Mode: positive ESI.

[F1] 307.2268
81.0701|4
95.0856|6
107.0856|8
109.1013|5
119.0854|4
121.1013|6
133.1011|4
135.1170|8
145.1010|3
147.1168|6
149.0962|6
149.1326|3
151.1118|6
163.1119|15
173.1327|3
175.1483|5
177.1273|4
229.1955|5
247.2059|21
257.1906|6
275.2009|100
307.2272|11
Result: The ion is C19H31O3+. (p = 1.00). Eluted at 10.4 min.
Fragment ions: 307.2272 precursor; 275.2009 C18H27O2+ loss of CH4O; 257.1906 C18H25O+ loss of CH6O2; 247.2059 C17H27O+ loss of C2H4O2; 229.1955 C17H25+ loss of C2H6O3; 175.1483 C13H19+ loss of C6H12O3; 163.1119 C11H15O+ loss of C8H16O2; 151.1118 C10H15O+ loss of C9H16O2; 149.0962 C10H13O+ loss of C9H18O2; 147.1168 C11H15+ loss of C8H16O3; 135.1170 C10H15+ loss of C9H16O3; 133.1011 C10H13+ loss of C9H18O3; 121.1013 C9H13+ loss of C10H18O3; 109.1013 C8H13+ loss of C11H18O3; 107.0856 C8H11+; 95.0856 C7H11+; 81.0701 C6H9+

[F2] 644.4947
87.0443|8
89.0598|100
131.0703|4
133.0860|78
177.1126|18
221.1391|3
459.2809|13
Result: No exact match. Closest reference: Polidocanol, CCCCCCCCCCCCOCCOCCOCCOCCOCCOCCOCCOCCOCCO ([M+NH4]+ 600.4681), shifted by +44.0262 (+C2H4O). Likely C32H66O11, observed as [M+NH4]+. The formula is firmer than the structure. Eluted at 10.3 min.
Fragment ions: 459.2809 C20H43O11+ loss of C12H27N; 221.1391 C10H21O5+; 177.1126 C8H17O4+; 133.0860 C6H13O3+; 131.0703 C6H11O3+; 89.0598 C4H9O2+; 87.0443 C4H7O2+

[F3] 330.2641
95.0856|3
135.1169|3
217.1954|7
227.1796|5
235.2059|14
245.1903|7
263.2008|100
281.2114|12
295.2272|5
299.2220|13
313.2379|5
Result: The ion is C18H36NO4+. (p = 1.00). Eluted at 10.2 min.
Fragment ions: 313.2379 C18H33O4+ loss of NH3; 299.2220 C17H31O4+ loss of CH5N; 295.2272 C18H31O3+ loss of H2O + NH3; 281.2114 C17H29O3+ loss of CH7NO; 263.2008 C17H27O2+ loss of CH9NO2; 245.1903 C17H25O+ loss of CH11NO3; 235.2059 C16H27O+ loss of C2H9NO3; 227.1796 C17H23+ loss of CH13NO4; 217.1954 C16H25+ loss of C2H11NO4

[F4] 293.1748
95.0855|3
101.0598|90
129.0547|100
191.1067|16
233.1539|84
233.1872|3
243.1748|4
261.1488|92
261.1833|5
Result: The ion is C17H25O4+. May be an in-source fragment. (p = 1.00). Eluted at 10.3 min.
Fragment ions: 261.1488 C16H21O3+ loss of CH4O; 233.1539 C15H21O2+ loss of C2H4O2; 191.1067 C12H15O2+ loss of C5H10O2; 129.0547 C6H9O3+ loss of C11H16O; 101.0598 C5H9O2+ loss of C12H16O2

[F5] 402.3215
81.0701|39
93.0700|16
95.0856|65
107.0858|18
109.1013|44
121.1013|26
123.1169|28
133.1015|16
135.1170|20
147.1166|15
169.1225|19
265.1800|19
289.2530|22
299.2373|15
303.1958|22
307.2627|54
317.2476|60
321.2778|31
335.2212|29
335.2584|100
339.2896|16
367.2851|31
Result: Likely formula C22H40O5 ([M+NH4]+, ion C22H44NO5+). (p = 0.98). Eluted at 10.3 min.
Fragment ions: 367.2851 C22H39O4+ loss of H2O + NH3; 339.2896 C21H39O3+ loss of CH5NO2; 335.2584 C21H35O3+ loss of CH9NO2; 317.2476 C21H33O2+ loss of CH11NO3; 307.2627 C20H35O2+ loss of C2H9NO3; 299.2373 C21H31O+ loss of CH13NO4; 289.2530 C20H33O+ loss of C2H11NO4; 169.1225 C10H17O2+; 147.1166 C11H15+; 135.1170 C10H15+; 133.1015 C10H13+; 123.1169 C9H15+; 121.1013 C9H13+; 109.1013 C8H13+; 107.0858 C8H11+; 95.0856 C7H11+; 93.0700 C7H9+; 81.0701 C6H9+

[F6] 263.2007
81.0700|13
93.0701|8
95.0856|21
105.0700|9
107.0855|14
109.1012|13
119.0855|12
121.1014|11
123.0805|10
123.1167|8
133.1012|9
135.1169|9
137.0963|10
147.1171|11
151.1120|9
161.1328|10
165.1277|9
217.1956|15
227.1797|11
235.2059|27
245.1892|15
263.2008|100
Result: The ion is C17H27O2+. (p = 1.00) Possibly an in-source product of F3. Eluted at 10.2 min.
Fragment ions: 263.2008 precursor; 235.2059 C16H27O+ loss of CO; 227.1797 C17H23+ loss of 2 H2O; 217.1956 C16H25+ loss of CH2O2; 165.1277 C11H17O+ loss of C6H10O; 161.1328 C12H17+ loss of C5H10O2; 151.1120 C10H15O+ loss of C7H12O; 147.1171 C11H15+ loss of C6H12O2; 137.0963 C9H13O+ loss of C8H14O; 135.1169 C10H15+ loss of C7H12O2; 133.1012 C10H13+ loss of C7H14O2; 123.1167 C9H15+ loss of C8H12O2; 123.0805 C8H11O+ loss of C9H16O; 121.1014 C9H13+ loss of C8H14O2; 119.0855 C9H11+ loss of C8H16O2; 109.1012 C8H13+ loss of C9H14O2; 107.0855 C8H11+ loss of C9H16O2; 105.0700 C8H9+ loss of C9H18O2; 95.0856 C7H11+ loss of C10H16O2; 93.0701 C7H9+ loss of C10H18O2; 81.0700 C6H9+ loss of C11H18O2

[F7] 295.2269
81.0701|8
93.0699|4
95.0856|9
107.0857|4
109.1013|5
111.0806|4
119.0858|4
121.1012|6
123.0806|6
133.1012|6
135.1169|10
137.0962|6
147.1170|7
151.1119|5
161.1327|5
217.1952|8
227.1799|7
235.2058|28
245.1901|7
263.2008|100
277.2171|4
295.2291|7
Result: The ion is C18H31O3+. (p = 1.00). Eluted at 10.3 min.
Fragment ions: 295.2291 precursor; 263.2008 C17H27O2+ loss of CH4O; 245.1901 C17H25O+ loss of CH6O2; 235.2058 C16H27O+ loss of C2H4O2; 227.1799 C17H23+ loss of CH8O3; 217.1952 C16H25+ loss of C2H6O3; 161.1327 C12H17+ loss of C6H14O3; 151.1119 C10H15O+ loss of C8H16O2; 147.1170 C11H15+ loss of C7H16O3; 137.0962 C9H13O+ loss of C9H18O2; 135.1169 C10H15+ loss of C8H16O3; 133.1012 C10H13+ loss of C8H18O3; 123.0806 C8H11O+ loss of C10H20O2; 121.1012 C9H13+ loss of C9H18O3; 119.0858 C9H11+ loss of C9H20O3; 111.0806 C7H11O+ loss of C11H20O2; 109.1013 C8H13+ loss of C10H18O3; 107.0857 C8H11+ loss of C10H20O3; 95.0856 C7H11+; 93.0699 C7H9+; 81.0701 C6H9+

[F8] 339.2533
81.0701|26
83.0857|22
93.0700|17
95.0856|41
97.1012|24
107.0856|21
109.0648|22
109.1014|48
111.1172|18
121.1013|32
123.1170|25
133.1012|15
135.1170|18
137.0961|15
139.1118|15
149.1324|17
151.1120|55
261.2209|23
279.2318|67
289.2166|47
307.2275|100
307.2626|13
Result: The ion is C20H35O4+. (p = 1.00). Eluted at 10.3 min.
Fragment ions: 307.2275 C19H31O3+ loss of CH4O; 289.2166 C19H29O2+ loss of CH6O2; 279.2318 C18H31O2+ loss of C2H4O2; 261.2209 C18H29O+ loss of C2H6O3; 151.1120 C10H15O+ loss of C10H20O3; 149.1324 C11H17+ loss of C9H18O4; 139.1118 C9H15O+; 137.0961 C9H13O+; 135.1170 C10H15+; 133.1012 C10H13+; 123.1170 C9H15+; 121.1013 C9H13+; 111.1172 C8H15+; 109.1014 C8H13+; 109.0648 C7H9O+; 107.0856 C8H11+; 97.1012 C7H13+; 95.0856 C7H11+; 93.0700 C7H9+; 83.0857 C6H11+; 81.0701 C6H9+

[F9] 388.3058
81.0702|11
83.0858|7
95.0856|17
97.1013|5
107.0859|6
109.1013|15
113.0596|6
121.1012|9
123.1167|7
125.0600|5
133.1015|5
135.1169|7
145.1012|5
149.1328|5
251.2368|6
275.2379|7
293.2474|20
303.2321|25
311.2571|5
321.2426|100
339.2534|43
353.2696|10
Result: The ion is C21H42NO5+. (p = 1.00). Eluted at 10.3 min.
Fragment ions: 353.2696 C21H37O4+ loss of H2O + NH3; 339.2534 C20H35O4+ loss of CH7NO; 321.2426 C20H33O3+ loss of CH9NO2; 303.2321 C20H31O2+ loss of CH11NO3; 293.2474 C19H33O2+ loss of C2H9NO3; 275.2379 C19H31O+ loss of C2H11NO4; 251.2368 C17H31O+ loss of C4H11NO4; 149.1328 C11H17+; 145.1012 C11H13+; 135.1169 C10H15+; 133.1015 C10H13+; 125.0600 C7H9O2+; 123.1167 C9H15+; 121.1012 C9H13+; 113.0596 C6H9O2+; 109.1013 C8H13+; 107.0859 C8H11+; 97.1013 C7H13+; 95.0856 C7H11+; 83.0858 C6H11+; 81.0702 C6H9+

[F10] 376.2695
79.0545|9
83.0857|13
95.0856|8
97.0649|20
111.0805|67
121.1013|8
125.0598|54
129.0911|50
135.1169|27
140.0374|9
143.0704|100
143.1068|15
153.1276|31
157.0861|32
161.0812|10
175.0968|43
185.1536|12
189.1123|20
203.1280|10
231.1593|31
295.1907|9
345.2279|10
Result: The ion is C19H38NO6+. Class: Fatty Acyls. (p = 0.99). Eluted at 10.3 min.
Fragment ions: 345.2279 C18H33O6+ loss of CH5N; 295.1907 C17H27O4+ loss of C2H11NO2; 231.1593 C12H23O4+ loss of C7H15NO2; 203.1280 C10H19O4+ loss of C9H19NO2; 189.1123 C9H17O4+ loss of C10H21NO2; 185.1536 C11H21O2+ loss of C8H17NO4; 175.0968 C8H15O4+; 161.0812 C7H13O4+; 157.0861 C8H13O3+; 153.1276 C10H17O+; 143.1068 C8H15O2+; 143.0704 C7H11O3+; 135.1169 C10H15+; 129.0911 C7H13O2+; 125.0598 C7H9O2+; 121.1013 C9H13+; 111.0805 C7H11O+; 97.0649 C6H9O+; 95.0856 C7H11+; 83.0857 C6H11+; 79.0545 C6H7+

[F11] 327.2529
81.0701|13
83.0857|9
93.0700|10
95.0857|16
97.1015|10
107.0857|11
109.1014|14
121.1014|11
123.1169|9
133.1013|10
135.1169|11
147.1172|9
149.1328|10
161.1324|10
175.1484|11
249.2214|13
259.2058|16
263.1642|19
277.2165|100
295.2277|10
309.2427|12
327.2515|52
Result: Likely formula C19H34O4 ([M+H]+, ion C19H35O4+). (p = 0.84). Eluted at 10.2 min.
Fragment ions: 327.2515 precursor; 309.2427 C19H33O3+ loss of H2O; 295.2277 C18H31O3+ loss of CH4O; 277.2165 C18H29O2+ loss of CH6O2; 259.2058 C18H27O+ loss of CH8O3; 249.2214 C17H29O+ loss of C2H6O3; 175.1484 C13H19+ loss of C6H16O4; 161.1324 C12H17+ loss of C7H18O4; 149.1328 C11H17+ loss of C8H18O4; 147.1172 C11H15+ loss of C8H20O4; 135.1169 C10H15+ loss of C9H20O4; 133.1013 C10H13+ loss of C9H22O4; 123.1169 C9H15+; 121.1014 C9H13+; 109.1014 C8H13+; 107.0857 C8H11+; 97.1015 C7H13+; 95.0857 C7H11+; 93.0700 C7H9+; 83.0857 C6H11+; 81.0701 C6H9+

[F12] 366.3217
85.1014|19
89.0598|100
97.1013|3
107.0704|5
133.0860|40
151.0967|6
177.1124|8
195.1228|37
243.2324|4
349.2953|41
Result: Likely formula C19H40O5 ([M+NH4]+, ion C19H44NO5+). Class: Organooxygen compounds. (p = 0.98). Eluted at 10.2 min.
Fragment ions: 349.2953 C19H41O5+ loss of NH3; 195.1228 C8H19O5+ loss of C11H25N; 151.0967 C6H15O4+; 107.0704 C4H11O3+; 85.1014 C6H13+
Candidates for C19H40O5 [M+NH4]+, with the chance of each: 2-[2-[2-(2-undecoxyethoxy)ethoxy]ethoxy]ethanol, CCCCCCCCCCCOCCOCCOCCOCCO (49%); other (51%)

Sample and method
Source given for the study: environmental samples
Study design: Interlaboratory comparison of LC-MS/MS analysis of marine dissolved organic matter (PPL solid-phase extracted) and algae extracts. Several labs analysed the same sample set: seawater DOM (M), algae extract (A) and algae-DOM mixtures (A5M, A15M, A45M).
Extract: PPL solid-phase extraction
Material: algae extract 5% in marine DOM
Method: laboratory 1
Study: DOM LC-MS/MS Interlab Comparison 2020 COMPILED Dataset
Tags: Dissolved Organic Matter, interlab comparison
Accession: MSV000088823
